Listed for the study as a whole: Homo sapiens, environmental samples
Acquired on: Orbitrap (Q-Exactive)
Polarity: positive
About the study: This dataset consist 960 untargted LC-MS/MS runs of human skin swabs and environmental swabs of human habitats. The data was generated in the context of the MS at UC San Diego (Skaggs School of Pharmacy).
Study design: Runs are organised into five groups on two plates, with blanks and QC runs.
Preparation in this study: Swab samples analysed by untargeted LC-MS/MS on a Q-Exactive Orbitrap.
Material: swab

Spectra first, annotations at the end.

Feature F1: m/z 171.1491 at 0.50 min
81.0709 = 3 [C6H9+ (loss of C3H10N2O)]
83.0861 = 15 [C6H11+ (loss of C3H8N2O)]
87.0568 = 5
89.0714 = 67 [C3H9N2O+ (loss of C6H10)]
97.1016 = 6 [C7H13+ (loss of C2H6N2O)]
107.0869 = 4
111.0446 = 8
139.0389 = 14
171.1491 = 100 [precursor]
Feature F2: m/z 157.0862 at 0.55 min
81.0704 = 14 [C6H9+ (loss of C2H4O3)]
83.0497 = 9 [C5H7O+ (loss of C3H6O2)]
83.0861 = 7 [C6H11+ (loss of C2H2O3)]
93.0703 = 13 [C7H9+ (loss of CH2O2 + H2O)]
95.0496 = 7 [C6H7O+ (loss of C2H6O2)]
95.0859 = 7 [C7H11+ (loss of CH2O3)]
97.0081 = 11
97.0288 = 14 [C5H5O2+ (loss of C3H8O)]
97.0652 = 100 [C6H9O+ (loss of C2H4O2)]
98.0686 = 9
99.0444 = 10 [C5H7O2+ (loss of C3H6O)]
99.0808 = 12 [C6H11O+ (loss of C2H2O2)]
106.9922 = 16
110.0716 = 92
111.0746 = 7
111.0807 = 47 [C7H11O+ (loss of CH2O2)]
112.0759 = 13
113.0712 = 35
114.0552 = 10
115.0756 = 20 [C6H11O2+ (loss of C2H2O)]
125.0027 = 34
125.0233 = 15
128.9508 = 19
135.9453 = 11
139.0753 = 39 [C8H11O2+ (loss of H2O)]
146.9612 = 13
153.9559 = 7
157.0845 = 10 [precursor]
Feature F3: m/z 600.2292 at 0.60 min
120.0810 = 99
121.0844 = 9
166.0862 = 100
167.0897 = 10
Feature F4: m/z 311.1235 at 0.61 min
84.0449 = 30 [C4H6NO+]
119.0493 = 11 [C8H7O+ (loss of C6H12N2O5)]
123.0441 = 20 [C7H7O2+ (loss of C7H12N2O4)]
130.0499 = 15 [C5H8NO3+ (loss of C9H11NO3)]
136.0757 = 85 [C8H10NO+ tyrosine immonium]
137.0791 = 8
147.0439 = 14 [C9H7O2+ (loss of C5H12N2O4)]
165.0545 = 100 [C9H9O3+ (*C(Cc1ccc(O)cc1)C(=O)O)]
166.0579 = 10
182.0811 = 86 [C9H12NO3+ (loss of C5H7NO3)]
183.0844 = 10
202.0860 = 14 [C12H12NO2+ (loss of C2H7NO4)]
248.0913 = 10 [C13H14NO4+ (loss of CH5NO2)]
294.0959 = 11 [C14H16NO6+ (loss of NH3)]
311.1225 = 17 [precursor]
Feature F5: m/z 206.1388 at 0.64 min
76.0763 = 100 [C3H10NO+ (loss of C6H10O3)]
85.0653 = 5 [C5H9O+ (loss of C4H11NO3)]
95.0496 = 5 [C6H7O+ (loss of C3H13NO3)]
102.0553 = 29 [C4H8NO2+ (*C(=O)NCCCO)]
103.0757 = 7 [C5H11O2+ (*C(O)C(C)(C)CO)]
120.0810 = 9
170.1174 = 20 [C9H16NO2+ (loss of 2 H2O)]
171.0652 = 4
188.1280 = 44 [C9H18NO3+ (loss of H2O)]
189.1313 = 5
206.1385 = 92 [precursor]
Feature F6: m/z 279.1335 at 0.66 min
91.0547 = 4 [C7H7+ benzyl/tropylium]
114.0552 = 4 [C5H8NO2+ (*N1CCCC1C(=O)O)]
116.0709 = 85 [C5H10NO2+ (*N1CCCC1C(=O)O)]
117.0743 = 5
119.0493 = 6 [C8H7O+ (loss of C6H12N2O3)]
136.0757 = 100 [C8H10NO+ tyrosine immonium]
137.0790 = 8
182.0809 = 4
219.0743 = 5
262.1071 = 6 [C14H16NO4+ (loss of NH3)]
279.1337 = 18 [precursor]
Feature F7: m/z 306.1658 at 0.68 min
84.0449 = 15 [C4H6NO+]
86.0970 = 62 [C5H12N+]
87.1002 = 4
101.0713 = 7 [C4H9N2O+]
102.0553 = 48 [C4H8NO2+]
129.0659 = 43 [C5H9N2O2+ (loss of C7H15NO4)]
132.1019 = 64 [C6H14NO2+ (loss of C6H10N2O4)]
133.1055 = 6
147.0764 = 99 [C5H11N2O3+ (loss of C7H13NO3)]
148.0806 = 7
157.0606 = 8 [C6H9N2O3+ (loss of C6H15NO3)]
173.1285 = 18 [C8H17N2O2+ (loss of C4H7NO4)]
175.0713 = 100 [C6H11N2O4+ (loss of C6H13NO2)]
176.0749 = 8
183.1128 = 10 [C9H15N2O2+ (loss of C3H9NO4)]
201.1232 = 10 [C9H17N2O3+ (loss of C3H7NO3)]
219.1338 = 50 [C9H19N2O4+ (loss of C3H5NO2)]
220.1372 = 6
229.1178 = 6 [C10H17N2O4+ (loss of C2H7NO2)]
270.1443 = 5 [C12H20N3O4+ (loss of 2 H2O)]
288.1554 = 16 [C12H22N3O5+ (loss of H2O)]
306.1643 = 10 [precursor]
Feature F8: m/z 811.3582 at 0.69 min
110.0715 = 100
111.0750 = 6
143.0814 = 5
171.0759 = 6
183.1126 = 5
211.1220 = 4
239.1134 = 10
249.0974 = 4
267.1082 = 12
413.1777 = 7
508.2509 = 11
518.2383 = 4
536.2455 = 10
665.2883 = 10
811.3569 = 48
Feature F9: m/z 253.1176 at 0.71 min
95.0498 = 3 [C6H7O+ (loss of C6H10N2O3)]
97.0652 = 7 [C6H9O+ (loss of C6H8N2O3)]
109.0663 = 2
110.0728 = 6
116.0721 = 2
120.0809 = 7 [C8H10N+ (loss of C4H7NO4)]
121.0398 = 11 [C6H5N2O+ (loss of C6H12O3)]
123.0442 = 3
125.0963 = 3
136.0778 = 2
139.0501 = 37 [C6H7N2O2+ (loss of C6H10O2)]
140.0555 = 2
143.1082 = 2
149.0949 = 2
162.0932 = 2
165.0889 = 7
166.0845 = 4
180.0377 = 3
182.0811 = 3 [C9H12NO3+ (loss of C3H5NO)]
190.0887 = 2
195.0447 = 2
195.1021 = 3 [C11H15O3+ (loss of CH2N2O)]
230.9950 = 6
231.0345 = 2
235.0730 = 8
235.1114 = 21
236.1144 = 3
253.1177 = 100 [precursor]
Feature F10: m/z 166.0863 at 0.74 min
120.0809 = 100 [C8H10N+ (loss of CH2O2)]
121.0842 = 11
166.0861 = 4 [precursor]
Feature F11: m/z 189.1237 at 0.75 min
81.0704 = 8 [C6H9+ (loss of C2H8N2O3)]
85.0653 = 6 [C5H9O+ (loss of C3H8N2O2)]
86.0970 = 100 [C5H12N+ (loss of C3H5NO3)]
87.1011 = 5
95.0497 = 7 [C6H7O+ (loss of C2H10N2O2)]
97.0653 = 6 [C6H9O+ (loss of C2H8N2O2)]
105.9631 = 7
109.0663 = 5
111.0807 = 9 [C7H11O+ (loss of CH6N2O2)]
116.9663 = 6
128.1071 = 25 [C7H14NO+ (loss of CH3NO2)]
129.0915 = 4 [C7H13O2+ (loss of CH4N2O)]
130.1226 = 9 [C7H16NO+ (loss of CHNO2)]
132.1020 = 74 [C6H14NO2+ (loss of C2H3NO)]
133.1060 = 6
137.0597 = 11
139.0865 = 26 [C7H11N2O+ (loss of CH6O2)]
139.9821 = 10
142.1227 = 50
143.1194 = 41
143.1281 = 15
144.1028 = 4 [C7H14NO2+ (loss of CH3NO)]
144.1213 = 5
153.0910 = 6
155.0723 = 4
167.9792 = 16
171.1151 = 10
189.1261 = 23
Feature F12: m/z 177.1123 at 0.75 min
81.0705 = 7 [C6H9+ (loss of C2H8O4)]
95.0860 = 7 [C7H11+ (loss of CH6O4)]
97.0652 = 100 [C6H9O+ (loss of C2H8O3)]
98.0685 = 8
123.0806 = 10
141.0910 = 83 [C8H13O2+ (loss of 2 H2O)]
142.0943 = 9

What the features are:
F1 (171.1491): Likely formula C9H18N2O ([M+H]+, ion C9H19N2O+).
Structure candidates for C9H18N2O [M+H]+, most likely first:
  3-Cyclohexyl-1,1-dimethylurea, CN(C)C(=O)NC1CCCCC1 0.25
  1-Cyclohexyl-3-ethylurea, CCNC(=O)NC1CCCCC1 0.05
  something else 0.70
F2 (157.0862): Likely formula C8H12O3 ([M+H]+, ion C8H13O3+).
F3 (600.2292): No confident match or formula.
F4 (311.1235): [M+H]+, C14H18N2O6, NC(CCC(O)=NC(Cc1ccc(O)cc1)C(=O)O)C(=O)O, Glutamyltyrosine [level 2]. (Organic acids and derivatives > Carboxylic acids and derivatives)
F5 (206.1388): Level 2: Dexpanthenol | C9H19NO4 | [M+H]+ | CC(C)(CO)C(O)C(=O)NCCCO. Class: Lipids and lipid-like molecules / Fatty Acyls.
F6 (279.1335): C14H18N2O4, seen as [M+H]+. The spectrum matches tyrosyl-proline, NC(Cc1ccc(O)cc1)C(=O)N1CCCC1C(=O)O (MSI level 2). Belongs to Carboxylic acids and derivatives.
F7 (306.1658): Likely formula C12H23N3O6 ([M+H]+, ion C12H24N3O6+). Class: Polypeptides.
Structure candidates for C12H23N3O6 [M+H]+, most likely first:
  Ser-Ser-Leu, CC(C)CC(NC(=O)C(CO)NC(=O)C(N)CO)C(=O)O 0.49
  Ser-Ser-Ile, CCC(C)C(NC(=O)C(CO)NC(=O)C(N)CO)C(=O)O 0.10
  something else 0.41
F8 (811.3582): No confident match or formula.
F9 (253.1176): Likely formula C12H16N2O4 ([M+H]+, ion C12H17N2O4+).
F10 (166.0863): The ion is C9H12NO2+. Class: Carboxylic acids and derivatives.
F11 (189.1237): Likely formula C8H16N2O3 ([M+H]+, ion C8H17N2O3+). Class: Carboxylic acids and derivatives.
Structure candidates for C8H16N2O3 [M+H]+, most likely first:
  Gly-Leu, CC(C)CC(NC(=O)CN)C(=O)O 0.34
  Gly-Ile, CCC(C)C(NC(=O)CN)C(=O)O 0.08
  something else 0.58
F12 (177.1123): Likely formula C8H16O4 ([M+H]+, ion C8H17O4+).
Structure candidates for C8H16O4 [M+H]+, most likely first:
  CC(O)C1(O)CCC(O)OC1C (in silico) 0.18
  2,3-Dihydropyrenophorolic acid, CC(O)CCC(O)CCC(=O)O 0.04
  something else 0.78
